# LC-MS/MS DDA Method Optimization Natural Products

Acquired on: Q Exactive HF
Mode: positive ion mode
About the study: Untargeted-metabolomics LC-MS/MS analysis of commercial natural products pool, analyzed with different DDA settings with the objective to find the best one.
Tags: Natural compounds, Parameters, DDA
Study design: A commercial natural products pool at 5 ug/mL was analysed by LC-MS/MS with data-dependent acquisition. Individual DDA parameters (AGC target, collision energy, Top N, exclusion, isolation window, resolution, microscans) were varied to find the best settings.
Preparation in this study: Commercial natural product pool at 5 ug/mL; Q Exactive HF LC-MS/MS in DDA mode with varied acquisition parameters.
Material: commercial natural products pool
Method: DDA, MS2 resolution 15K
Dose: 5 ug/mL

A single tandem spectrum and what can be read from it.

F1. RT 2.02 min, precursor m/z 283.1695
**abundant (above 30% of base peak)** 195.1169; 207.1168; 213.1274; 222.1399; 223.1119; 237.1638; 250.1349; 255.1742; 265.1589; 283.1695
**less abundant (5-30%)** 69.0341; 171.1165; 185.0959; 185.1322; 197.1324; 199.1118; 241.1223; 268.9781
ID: The ion is C19H23O2+. Confidence 0.99.
Peak formulas, by exact mass: 69.0341 = C4H5O+; 171.1165 = C13H15+; 185.0959 = C13H13O+; 185.1322 = C14H17+; 195.1169 = C15H15+; 197.1324 = C15H17+; 199.1118 = C14H15O+; 207.1168 = C16H15+; 213.1274 = C15H17O+; 222.1399 = C17H18+•; 223.1119 = C16H15O+; 237.1638 = C18H21+; 241.1223 = C16H17O2+; 250.1349 = C18H18O+•; 255.1742 = C18H23O+; 265.1589 = C19H21O+; 283.1695 = precursor
